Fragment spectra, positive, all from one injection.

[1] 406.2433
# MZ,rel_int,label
67.0545,0.084,C5H7+
69.0701,0.036,
79.0544,0.117,C6H7+
81.0700,0.199,C6H9+
83.0856,0.052,C6H11+
85.0648,0.051,C5H9O+
93.0699,0.353,C7H9+
95.0855,0.068,C7H11+
107.0855,0.363,C8H11+
121.1011,0.196,C9H13+
145.1011,0.032,
147.1168,0.105,C11H15+
149.1325,1.000,C11H17+
150.1358,0.054,
167.1430,0.031,
209.1535,0.100,C13H21O2+ (loss of C6H15NO6)
227.1637,0.026,
269.1743,0.126,C15H25O4+ (loss of C4H11NO4)
307.2412,0.027,
325.2522,0.201,
326.2554,0.021,
329.1953,0.054,C17H29O6+ (loss of C2H7NO2)
335.2369,0.025,
353.2477,0.055,
371.2581,0.263,
372.2616,0.027,
389.2686,0.043,
Best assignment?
Likely formula C19H32O8 ([M+NH4]+, ion C19H36NO8+). Estimated probability 0.98. Eluted at 5.4 min.

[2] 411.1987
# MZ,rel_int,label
57.0703,0.014,
67.0545,0.063,C5H7+
69.0702,0.026,
71.0858,0.014,
79.0543,0.089,C6H7+
81.0700,0.149,C6H9+
83.0856,0.040,C6H11+
85.0648,0.042,C5H9O+
89.0597,0.032,C4H9O2+
91.0542,0.015,
93.0698,0.266,C7H9+
95.0855,0.055,C7H11+
107.0854,0.272,C8H11+
121.1011,0.145,C9H13+
133.0858,0.017,
149.1324,0.512,C11H17+
150.1359,0.031,
167.1429,0.020,
209.1534,0.034,C13H21O2+
231.1353,0.073,C13H20NaO2+ (loss of C6H12O6)
269.1741,0.020,
291.1561,0.233,C15H24NaO4+ (loss of C4H8O4)
292.1610,0.014,
351.1776,0.684,C17H28NaO6+ (loss of C2H4O2)
352.1814,0.049,
411.1979,1.000,C19H32NaO8+ (precursor)
What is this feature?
Likely formula C19H32O8 ([M+Na]+, ion C19H32NaO8+). Class: Carboxylic acids and derivatives. Estimated probability 0.99. Eluted at 5.4 min.

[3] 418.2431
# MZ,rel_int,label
67.0545,0.075,C5H7+
79.0544,0.087,C6H7+
81.0700,0.314,C6H9+
91.0542,0.084,C7H7+
93.0699,0.208,C7H9+
95.0855,0.209,C7H11+
105.0699,0.192,C8H9+
107.0855,0.216,C8H11+
109.1012,0.101,C8H13+
119.0855,0.316,C9H11+
121.1011,0.250,C9H13+
123.1167,0.076,C9H15+
133.1011,0.204,
143.0855,0.063,C11H11+
145.1012,0.127,C11H13+
147.1168,0.302,C11H15+
149.1325,0.097,C11H17+
159.1169,0.160,C12H15+
161.1325,1.000,C12H17+
175.1481,0.135,C13H19+
185.1324,0.225,C14H17+
203.1431,0.370,C14H19O+
221.1537,0.856,C14H21O2+ (loss of C6H15NO6)
222.1570,0.069,
239.1635,0.135,C14H23O3+ (loss of C6H13NO5)
281.1740,0.180,C16H25O4+ (loss of C4H11NO4)
307.2411,0.067,
325.2523,0.521,
341.1962,0.091,C18H29O6+ (loss of C2H7NO2)
353.2474,0.144,
371.2582,0.569,
389.1861,0.090,
389.2684,0.080,
390.1869,0.072,
412.2010,0.081,
413.2020,0.067,
Which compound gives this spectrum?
Likely formula C20H32O8 ([M+NH4]+, ion C20H36NO8+). Estimated probability 0.95. Eluted at 5.4 min.

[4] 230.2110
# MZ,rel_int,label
57.0703,0.279,C4H9+ (loss of C9H19NO2)
58.0656,0.065,C3H8N+ (loss of C10H20O2)
62.0604,0.305,C2H8NO+ (loss of C11H20O)
71.0858,0.149,C5H11+ (loss of C8H17NO2)
72.0446,0.127,C3H6NO+ (loss of C10H22O)
85.1012,0.093,C6H13+ (loss of C7H15NO2)
184.2059,0.104,C12H26N+ (loss of CH2O2)
202.2164,1.000,C12H28NO+ (loss of CO)
203.2199,0.061,
212.2010,0.370,C13H26NO+ (loss of H2O)
212.2365,0.177,
213.2042,0.024,
230.2130,0.637,C13H28NO2+ (precursor)
Annotation?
Likely formula C13H27NO2 ([M+H]+, ion C13H28NO2+). Estimated probability 0.92. Eluted at 5.5 min.

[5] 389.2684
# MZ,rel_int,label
81.0700,0.035,
93.0699,0.036,
95.0855,0.041,C7H11+
105.0698,0.066,C8H9+
107.0855,0.066,C8H11+
109.1012,0.041,C8H13+
119.0856,0.061,C9H11+
121.1011,0.036,
133.1011,0.077,
145.1011,0.285,C11H13+
147.1168,0.765,C11H15+
148.1202,0.036,
157.1012,0.035,
159.1168,0.078,C12H15+
161.1324,0.096,C12H17+
165.1273,0.105,C11H17O+
171.1168,0.037,
173.1325,0.032,
185.1326,0.043,C14H17+
197.1322,0.065,C15H17+ (loss of C9H20O4)
199.1479,0.120,C15H19+ (loss of C9H18O4)
211.1481,0.087,C16H19+ (loss of C8H18O4)
213.1638,0.127,C16H21+ (loss of C8H16O4)
229.1588,0.056,C16H21O+ (loss of C8H16O3)
231.1746,0.035,
243.1378,0.052,C16H19O2+ (loss of C8H18O2)
245.1535,0.032,
307.2412,0.177,C23H31+ (loss of CH6O4)
317.2267,0.031,
325.2522,1.000,C23H33O+ (loss of CH2O2 + H2O)
326.2556,0.109,
335.2364,0.139,C24H31O+ (loss of 3 H2O)
353.2475,0.273,C24H33O2+ (loss of 2 H2O)
354.2510,0.032,
371.2582,0.477,C24H35O3+ (loss of H2O)
372.2614,0.046,
Which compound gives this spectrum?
Ion formula C24H37O4+; adduct and structure open. Estimated probability 1.00. Eluted at 5.5 min.

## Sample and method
Sample origin: Homo sapiens
Instrument: Q Exactive
Study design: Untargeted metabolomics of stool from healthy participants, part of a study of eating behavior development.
This injection: material: stool; method: C18 RP-UHPLC, Q Exactive, positive mode; extract: ethanol-water (9:1); clinical group: healthy
Project: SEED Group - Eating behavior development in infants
Keywords: Metabolomics
